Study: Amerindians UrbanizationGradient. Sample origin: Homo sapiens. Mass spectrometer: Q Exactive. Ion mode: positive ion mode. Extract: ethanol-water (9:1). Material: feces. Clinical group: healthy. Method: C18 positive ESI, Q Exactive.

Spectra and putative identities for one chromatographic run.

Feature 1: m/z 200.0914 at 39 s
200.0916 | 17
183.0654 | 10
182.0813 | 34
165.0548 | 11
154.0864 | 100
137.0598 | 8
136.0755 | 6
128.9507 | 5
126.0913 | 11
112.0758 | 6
Best ion formula, uncertain: C9H14NO4+.
Peaks: 112.0758: C6H10NO+; 126.0913: C7H12NO+; 136.0755: C8H10NO+; 137.0598: C8H9O2+; 154.0864: C8H12NO2+; 165.0548: C9H9O3+; 182.0813: C9H12NO3+; 183.0654: C9H11O4+; 200.0916: C9H14NO4+ (precursor)

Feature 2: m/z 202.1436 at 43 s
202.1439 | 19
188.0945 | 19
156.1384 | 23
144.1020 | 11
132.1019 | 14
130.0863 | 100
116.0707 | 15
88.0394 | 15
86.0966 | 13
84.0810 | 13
C10H20NO3+; most likely C10H19NO3 as [M+H]+. No structure assigned.
Peaks: 84.0810: C5H10N+; 86.0966: C5H12N+; 88.0394: C3H6NO2+; 116.0707: C5H10NO2+; 130.0863: C6H12NO2+; 132.1019: C6H14NO2+; 144.1020: C7H14NO2+; 156.1384: C9H18NO+; 202.1439: C10H20NO3+ (precursor)

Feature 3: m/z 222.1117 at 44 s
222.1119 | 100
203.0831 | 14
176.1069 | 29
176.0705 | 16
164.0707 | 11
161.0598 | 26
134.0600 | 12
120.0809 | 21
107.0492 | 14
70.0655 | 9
The ion is C12H16NO3+.
Peaks: 70.0655: C4H8N+; 107.0492: C7H7O+; 120.0809: C8H10N+; 134.0600: C8H8NO+; 161.0598: C10H9O2+; 164.0707: C9H10NO2+; 176.0705: C10H10NO2+; 176.1069: C11H14NO+; 222.1119: C12H16NO3+ (precursor)

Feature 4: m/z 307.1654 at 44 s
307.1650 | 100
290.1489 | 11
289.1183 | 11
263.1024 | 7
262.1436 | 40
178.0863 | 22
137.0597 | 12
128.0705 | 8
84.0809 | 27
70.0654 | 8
C16H23N2O4+; most likely C16H22N2O4 as [M+H]+. No structure assigned.
Peaks: 70.0654: C4H8N+; 84.0809: C5H10N+; 128.0705: C6H10NO2+; 137.0597: C8H9O2+; 178.0863: C10H12NO2+; 262.1436: C15H20NO3+; 263.1024: C13H15N2O4+; 307.1650: C16H23N2O4+ (precursor)

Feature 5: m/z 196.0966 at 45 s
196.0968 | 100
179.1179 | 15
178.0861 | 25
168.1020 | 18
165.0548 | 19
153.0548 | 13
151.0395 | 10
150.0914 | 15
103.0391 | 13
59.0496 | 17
The ion is C10H14NO3+.
Peaks: 59.0496: C3H7O+; 103.0391: C4H7O3+; 150.0914: C9H12NO+; 151.0395: C8H7O3+; 153.0548: C8H9O3+; 165.0548: C9H9O3+; 168.1020: C9H14NO2+; 178.0861: C10H12NO2+; 196.0968: C10H14NO3+ (precursor)

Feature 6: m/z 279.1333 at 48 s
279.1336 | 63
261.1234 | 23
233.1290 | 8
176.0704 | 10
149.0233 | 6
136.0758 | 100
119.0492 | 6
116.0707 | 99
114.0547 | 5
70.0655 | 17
C14H18N2O4, seen as [M+H]+. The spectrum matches tyrosyl-proline, NC(Cc1ccc(O)cc1)C(=O)N1CCCC1C(=O)O (MSI level 2).
Peaks: 70.0655: C4H8N+ pyrrolinium (proline/pyrrolidine immonium); 114.0547: C5H8NO2+; 116.0707: C5H10NO2+; 119.0492: C8H7O+; 136.0758: C8H10NO+ tyrosine immonium; 149.0233: C8H5O3+; 279.1336: C14H19N2O4+ (precursor)

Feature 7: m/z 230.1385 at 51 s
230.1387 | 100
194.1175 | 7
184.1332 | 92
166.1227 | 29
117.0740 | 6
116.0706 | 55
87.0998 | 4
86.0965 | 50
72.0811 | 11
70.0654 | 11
C11H20NO4+; most likely C11H19NO4 as [M+H]+. No structure assigned. Likely class: Carboxylic acids and derivatives.
Peaks: 70.0654: C4H8N+; 72.0811: C4H10N+; 86.0965: C5H12N+; 116.0706: C5H10NO2+; 166.1227: C10H16NO+; 184.1332: C10H18NO2+; 194.1175: C11H16NO2+; 230.1387: C11H20NO4+ (precursor)

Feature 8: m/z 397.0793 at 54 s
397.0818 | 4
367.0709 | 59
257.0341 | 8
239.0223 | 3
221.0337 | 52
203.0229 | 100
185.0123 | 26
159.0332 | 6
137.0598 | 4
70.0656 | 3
Not annotated.

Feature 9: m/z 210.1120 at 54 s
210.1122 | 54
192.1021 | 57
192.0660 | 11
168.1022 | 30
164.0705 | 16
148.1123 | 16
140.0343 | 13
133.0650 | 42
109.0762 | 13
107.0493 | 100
The ion is C11H16NO3+.
Peaks: 107.0493: C7H7O+; 133.0650: C9H9O+; 140.0343: C6H6NO3+; 148.1123: C10H14N+; 164.0705: C9H10NO2+; 168.1022: C9H14NO2+; 192.1021: C11H14NO2+; 210.1122: C11H16NO3+ (precursor)

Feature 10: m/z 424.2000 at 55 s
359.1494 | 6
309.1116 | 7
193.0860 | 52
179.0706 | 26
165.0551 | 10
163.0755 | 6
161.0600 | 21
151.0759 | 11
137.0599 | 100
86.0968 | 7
No confident match or formula.

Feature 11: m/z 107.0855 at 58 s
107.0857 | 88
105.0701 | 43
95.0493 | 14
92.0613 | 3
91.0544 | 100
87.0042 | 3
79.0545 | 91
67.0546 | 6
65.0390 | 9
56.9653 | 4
The ion is C8H11+.
Peaks: 65.0390: C5H5+; 67.0546: C5H7+; 79.0545: C6H7+; 91.0544: C7H7+; 107.0857: C8H11+ (precursor)

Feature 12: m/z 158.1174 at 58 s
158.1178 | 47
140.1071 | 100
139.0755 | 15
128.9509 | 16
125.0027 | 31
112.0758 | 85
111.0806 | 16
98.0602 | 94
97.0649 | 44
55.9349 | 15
The ion is C8H16NO2+.
Peaks: 97.0649: C6H9O+; 98.0602: C5H8NO+; 111.0806: C7H11O+; 112.0758: C6H10NO+; 140.1071: C8H14NO+; 158.1178: C8H16NO2+ (precursor)

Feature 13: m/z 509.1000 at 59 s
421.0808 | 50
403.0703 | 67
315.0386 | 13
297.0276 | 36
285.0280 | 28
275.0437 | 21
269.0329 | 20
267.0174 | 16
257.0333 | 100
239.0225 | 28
No confident match or formula.

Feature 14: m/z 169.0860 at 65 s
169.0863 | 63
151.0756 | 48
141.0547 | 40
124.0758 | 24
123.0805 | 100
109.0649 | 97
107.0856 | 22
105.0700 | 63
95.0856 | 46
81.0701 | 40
The ion is C9H13O3+.
Peaks: 81.0701: C6H9+; 95.0856: C7H11+; 105.0700: C8H9+; 107.0856: C8H11+; 109.0649: C7H9O+; 123.0805: C8H11O+; 141.0547: C7H9O3+; 151.0756: C9H11O2+; 169.0863: C9H13O3+ (precursor)

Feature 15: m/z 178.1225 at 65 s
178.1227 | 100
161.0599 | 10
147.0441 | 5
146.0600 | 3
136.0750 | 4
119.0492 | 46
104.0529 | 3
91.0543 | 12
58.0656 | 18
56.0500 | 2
The ion is C11H16NO+.
Peaks: 56.0500: C3H6N+; 58.0656: C3H8N+; 91.0543: C7H7+; 119.0492: C8H7O+; 136.0750: C8H10NO+; 178.1227: C11H16NO+ (precursor)
Possible structures for C11H16NO [M]+ (probability): (2-formylphenyl)methyl-trimethylazanium, C[N+](C)(C)Cc1ccccc1C=O 0.16; trimethyl(phenacyl)azanium, C[N+](C)(C)CC(=O)c1ccccc1 0.09; (3-formylphenyl)methyl-trimethylazanium, C[N+](C)(C)Cc1cccc(C=O)c1 0.06; not listed 0.69

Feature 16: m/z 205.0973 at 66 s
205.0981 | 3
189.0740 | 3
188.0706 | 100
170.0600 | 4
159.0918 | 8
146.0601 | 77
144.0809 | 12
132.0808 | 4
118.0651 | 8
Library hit: Tryptophan; C11H12N2O2; [M+H]+; C(N)(Cc1c[nH]c2ccccc12)C(=O)O. The isomer O=C(O)CNCc1c[nH]c2ccccc12 fits about as well.
Peaks: 118.0651: C8H8N+; 132.0808: C9H10N+; 144.0809: C10H10N+; 146.0601: C9H8NO+; 159.0918: C10H11N2+; 170.0600: C11H8NO+; 188.0706: C11H10NO2+; 205.0981: C11H13N2O2+ (precursor)

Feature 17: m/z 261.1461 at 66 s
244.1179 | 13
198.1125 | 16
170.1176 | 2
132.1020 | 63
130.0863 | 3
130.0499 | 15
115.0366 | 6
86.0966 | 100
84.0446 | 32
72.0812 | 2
gamma-Glutamylleucine, C11H20N2O5, [M+H]+, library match (level 2). SMILES CC(C)CC(NC(=O)CCC(N)C(=O)O)C(=O)O A positional isomer or stereoisomer could give the same spectrum.
Peaks: 84.0446: C4H6NO+; 86.0966: C5H12N+; 130.0499: C5H8NO3+; 132.1020: C6H14NO2+; 170.1176: C9H16NO2+; 198.1125: C10H16NO3+; 244.1179: C11H18NO5+

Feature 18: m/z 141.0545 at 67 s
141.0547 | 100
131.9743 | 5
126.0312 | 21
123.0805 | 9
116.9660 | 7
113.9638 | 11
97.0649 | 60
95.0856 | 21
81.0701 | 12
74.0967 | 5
C7H9O3+; most likely C7H8O3 as [M+H]+. No structure assigned.
Peaks: 97.0649: C6H9O+; 126.0312: C6H6O3+•; 141.0547: C7H9O3+ (precursor)
Possible structures for C7H8O3 [M+H]+ (probability): 2-Methoxyhydroquinone, COc1cc(O)ccc1O 0.06; 2-methoxyresorcinol, COc1c(O)cccc1O 0.05; not listed 0.89

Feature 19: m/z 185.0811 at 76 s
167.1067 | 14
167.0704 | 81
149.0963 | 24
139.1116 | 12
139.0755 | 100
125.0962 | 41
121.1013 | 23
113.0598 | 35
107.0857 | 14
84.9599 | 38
C9H13O4+; most likely C9H12O4 as [M+H]+. No structure assigned.
Peaks: 107.0857: C8H11+; 113.0598: C6H9O2+; 139.0755: C8H11O2+; 167.0704: C9H11O3+

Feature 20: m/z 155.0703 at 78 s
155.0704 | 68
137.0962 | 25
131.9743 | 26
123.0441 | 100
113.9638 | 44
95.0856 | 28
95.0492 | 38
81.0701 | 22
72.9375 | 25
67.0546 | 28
C8H11O3+; most likely C8H10O3 as [M+H]+. No structure assigned.
Peaks: 67.0546: C5H7+; 81.0701: C6H9+; 95.0492: C6H7O+; 123.0441: C7H7O2+; 155.0704: C8H11O3+ (precursor)

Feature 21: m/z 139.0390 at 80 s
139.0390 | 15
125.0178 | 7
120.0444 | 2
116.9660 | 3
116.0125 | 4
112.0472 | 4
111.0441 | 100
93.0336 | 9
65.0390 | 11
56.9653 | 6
C7H7O3+; most likely C7H6O3 as [M+H]+. No structure assigned.
Peaks: 65.0390: C5H5+; 93.0336: C6H5O+; 111.0441: C6H7O2+
Possible structures for C7H6O3 [M+H]+ (probability): 3,4-Dihydroxybenzaldehyde, O=Cc1ccc(O)c(O)c1 0.18; 3,5-Dihydroxybenzaldehyde, O=Cc1cc(O)cc(O)c1 0.07; 2,3-Dihydroxybenzaldehyde, O=Cc1cccc(O)c1O 0.05; 2,5-Dihydroxybenzaldehyde, O=Cc1cc(O)ccc1O 0.03; not listed 0.67

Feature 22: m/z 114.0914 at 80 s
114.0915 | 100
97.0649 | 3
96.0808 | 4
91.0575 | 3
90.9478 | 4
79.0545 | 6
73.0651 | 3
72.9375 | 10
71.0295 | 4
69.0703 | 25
The ion is C6H12NO+.
Peaks: 69.0703: C5H9+; 73.0651: C4H9O+; 79.0545: C6H7+; 96.0808: C6H10N+; 97.0649: C6H9O+; 114.0915: C6H12NO+ (precursor)

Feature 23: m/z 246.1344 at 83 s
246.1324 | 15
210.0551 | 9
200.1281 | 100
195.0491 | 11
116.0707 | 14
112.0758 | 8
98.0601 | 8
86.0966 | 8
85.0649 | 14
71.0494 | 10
C11H20NO5+; most likely C11H19NO5 as [M+H]+. No structure assigned.
Peaks: 71.0494: C4H7O+; 85.0649: C5H9O+; 86.0966: C5H12N+; 98.0601: C5H8NO+; 112.0758: C6H10NO+; 116.0707: C5H10NO2+; 200.1281: C10H18NO3+; 246.1324: C11H20NO5+ (precursor)

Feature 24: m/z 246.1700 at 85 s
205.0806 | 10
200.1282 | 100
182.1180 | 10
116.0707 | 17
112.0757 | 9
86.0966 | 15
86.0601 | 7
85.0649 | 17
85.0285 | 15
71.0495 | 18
The ion is C12H24NO4+.
Peaks: 71.0495: C4H7O+; 85.0285: C4H5O2+; 85.0649: C5H9O+; 86.0601: C4H8NO+; 86.0966: C5H12N+; 112.0757: C6H10NO+; 116.0707: C5H10NO2+; 182.1180: C10H16NO2+; 200.1282: C10H18NO3+

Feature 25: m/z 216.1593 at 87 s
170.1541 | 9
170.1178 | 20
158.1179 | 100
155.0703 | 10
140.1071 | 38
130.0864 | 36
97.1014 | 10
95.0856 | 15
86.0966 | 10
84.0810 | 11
C11H22NO3+; most likely C11H21NO3 as [M+H]+. No structure assigned.
Peaks: 84.0810: C5H10N+; 86.0966: C5H12N+; 95.0856: C7H11+; 97.1014: C7H13+; 130.0864: C6H12NO2+; 140.1071: C8H14NO+; 158.1179: C8H16NO2+; 170.1178: C9H16NO2+; 170.1541: C10H20NO+
Possible structures for C11H21NO3 [M+H]+ (probability): CCC(C)C(NC(C)CC(C)=O)C(=O)O 0.31; CC(=O)CC(C)NC(CC(C)C)C(=O)O 0.22; CC(=O)CC(C)NCCCCCC(=O)O 0.13; not listed 0.34

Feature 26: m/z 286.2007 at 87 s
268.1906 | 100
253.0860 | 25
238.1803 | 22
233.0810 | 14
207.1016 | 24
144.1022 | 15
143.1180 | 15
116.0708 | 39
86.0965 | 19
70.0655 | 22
The ion is C15H28NO4+.
Peaks: 70.0655: C4H8N+; 86.0965: C5H12N+; 116.0708: C5H10NO2+; 144.1022: C7H14NO2+; 238.1803: C14H24NO2+; 268.1906: C15H26NO3+

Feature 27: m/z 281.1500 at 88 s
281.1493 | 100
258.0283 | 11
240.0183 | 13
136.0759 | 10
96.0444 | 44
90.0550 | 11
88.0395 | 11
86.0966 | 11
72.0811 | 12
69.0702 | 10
C14H21N2O4+; most likely C14H20N2O4 as [M+H]+. No structure assigned.
Peaks: 69.0702: C5H9+; 72.0811: C4H10N+; 86.0966: C5H12N+; 88.0395: C3H6NO2+; 90.0550: C3H8NO2+; 96.0444: C5H6NO+; 136.0759: C8H10NO+; 281.1493: C14H21N2O4+ (precursor)

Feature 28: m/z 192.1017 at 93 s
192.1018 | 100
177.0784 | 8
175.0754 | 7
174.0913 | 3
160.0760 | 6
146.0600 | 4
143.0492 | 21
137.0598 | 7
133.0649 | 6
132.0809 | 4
The ion is C11H14NO2+.
Peaks: 132.0809: C9H10N+; 133.0649: C9H9O+; 137.0598: C8H9O2+; 143.0492: C10H7O+; 146.0600: C9H8NO+; 160.0760: C10H10NO+; 174.0913: C11H12NO+; 175.0754: C11H11O2+; 177.0784: C10H11NO2+•; 192.1018: C11H14NO2+ (precursor)

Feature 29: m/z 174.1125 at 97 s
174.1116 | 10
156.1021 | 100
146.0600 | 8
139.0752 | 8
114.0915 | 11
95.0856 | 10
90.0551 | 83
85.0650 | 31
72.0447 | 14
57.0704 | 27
The ion is C8H16NO3+.
Peaks: 57.0704: C4H9+; 72.0447: C3H6NO+; 85.0650: C5H9O+; 90.0551: C3H8NO2+; 95.0856: C7H11+; 114.0915: C6H12NO+; 139.0752: C8H11O2+; 156.1021: C8H14NO2+; 174.1116: C8H16NO3+ (precursor)

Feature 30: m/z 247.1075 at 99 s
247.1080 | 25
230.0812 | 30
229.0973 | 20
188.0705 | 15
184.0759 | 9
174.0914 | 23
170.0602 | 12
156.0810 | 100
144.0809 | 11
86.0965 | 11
C13H15N2O3+; most likely C13H14N2O3 as [M+H]+. No structure assigned.
Peaks: 144.0809: C10H10N+; 156.0810: C11H10N+; 170.0602: C11H8NO+; 174.0914: C11H12NO+; 184.0759: C12H10NO+; 188.0705: C11H10NO2+; 229.0973: C13H13N2O2+; 230.0812: C13H12NO3+; 247.1080: C13H15N2O3+ (precursor)
Possible structures for C13H14N2O3 [M+H]+ (probability): O=C(O)C1Cc2c([nH]c3ccccc23)C(CO)N1 0.43; 2-amino-5-(1H-indol-3-yl)-4-oxopentanoic acid, NC(CC(=O)Cc1c[nH]c2ccccc12)C(=O)O 0.04; not listed 0.53

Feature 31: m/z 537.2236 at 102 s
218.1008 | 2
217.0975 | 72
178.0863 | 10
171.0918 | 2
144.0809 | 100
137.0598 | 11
Not annotated.

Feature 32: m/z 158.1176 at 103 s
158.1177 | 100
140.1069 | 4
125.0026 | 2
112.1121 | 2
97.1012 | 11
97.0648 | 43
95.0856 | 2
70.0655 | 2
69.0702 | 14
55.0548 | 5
The ion is C8H16NO2+.
Peaks: 55.0548: C4H7+; 69.0702: C5H9+; 70.0655: C4H8N+; 95.0856: C7H11+; 97.0648: C6H9O+; 97.1012: C7H13+; 112.1121: C7H14N+; 140.1069: C8H14NO+; 158.1177: C8H16NO2+ (precursor)

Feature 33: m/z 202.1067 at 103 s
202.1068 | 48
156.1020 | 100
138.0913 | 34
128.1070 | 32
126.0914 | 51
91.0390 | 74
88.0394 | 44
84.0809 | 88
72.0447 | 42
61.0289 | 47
The ion is C9H16NO4+.
Peaks: 61.0289: C2H5O2+; 72.0447: C3H6NO+; 84.0809: C5H10N+; 88.0394: C3H6NO2+; 91.0390: C3H7O3+; 126.0914: C7H12NO+; 128.1070: C7H14NO+; 138.0913: C8H12NO+; 156.1020: C8H14NO2+; 202.1068: C9H16NO4+ (precursor)

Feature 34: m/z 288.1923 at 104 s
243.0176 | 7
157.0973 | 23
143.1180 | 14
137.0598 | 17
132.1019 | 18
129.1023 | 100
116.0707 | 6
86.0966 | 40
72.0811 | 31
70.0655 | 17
C13H26N3O4+; most likely C13H25N3O4 as [M+H]+. No structure assigned.
Peaks: 70.0655: C4H8N+; 72.0811: C4H10N+; 86.0966: C5H12N+; 116.0707: C5H10NO2+; 129.1023: C6H13N2O+; 132.1019: C6H14NO2+; 137.0598: C8H9O2+; 143.1180: C7H15N2O+; 157.0973: C7H13N2O2+
Possible structures for C13H25N3O4 [M+H]+ (probability): Gly-Val-Leu, CC(C)CC(NC(=O)C(NC(=O)CN)C(C)C)C(=O)O 0.32; Gly-Val-Ile, CCC(C)C(NC(=O)C(NC(=O)CN)C(C)C)C(=O)O 0.07; not listed 0.61

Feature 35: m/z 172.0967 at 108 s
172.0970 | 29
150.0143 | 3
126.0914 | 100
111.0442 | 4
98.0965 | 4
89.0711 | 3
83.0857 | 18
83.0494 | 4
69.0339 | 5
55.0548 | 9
C8H14NO3+; most likely C8H13NO3 as [M+H]+. No structure assigned.
Peaks: 55.0548: C4H7+; 69.0339: C4H5O+; 83.0857: C6H11+; 98.0965: C6H12N+; 111.0442: C6H7O2+; 126.0914: C7H12NO+; 172.0970: C8H14NO3+ (precursor)

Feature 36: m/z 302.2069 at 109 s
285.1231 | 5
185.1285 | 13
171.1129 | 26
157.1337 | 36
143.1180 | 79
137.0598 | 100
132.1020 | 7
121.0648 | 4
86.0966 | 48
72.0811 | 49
C14H28N3O4+; most likely C14H27N3O4 as [M+H]+. No structure assigned.
Peaks: 72.0811: C4H10N+; 86.0966: C5H12N+; 132.1020: C6H14NO2+; 137.0598: C8H9O2+; 143.1180: C7H15N2O+; 157.1337: C8H17N2O+; 171.1129: C8H15N2O2+; 185.1285: C9H17N2O2+

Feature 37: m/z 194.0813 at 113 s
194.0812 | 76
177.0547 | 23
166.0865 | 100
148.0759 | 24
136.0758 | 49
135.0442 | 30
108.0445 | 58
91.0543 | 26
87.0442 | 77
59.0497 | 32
The ion is C10H12NO3+.
Peaks: 59.0497: C3H7O+; 87.0442: C4H7O2+; 91.0543: C7H7+; 108.0445: C6H6NO+; 135.0442: C8H7O2+; 136.0758: C8H10NO+; 148.0759: C9H10NO+; 166.0865: C9H12NO2+; 177.0547: C10H9O3+; 194.0812: C10H12NO3+ (precursor)

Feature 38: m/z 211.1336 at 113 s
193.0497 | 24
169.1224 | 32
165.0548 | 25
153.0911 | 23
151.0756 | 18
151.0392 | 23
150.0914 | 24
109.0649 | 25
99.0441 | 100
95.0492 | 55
The ion is C12H19O3+.
Peaks: 95.0492: C6H7O+; 99.0441: C5H7O2+; 109.0649: C7H9O+; 151.0756: C9H11O2+; 153.0911: C9H13O2+; 169.1224: C10H17O2+
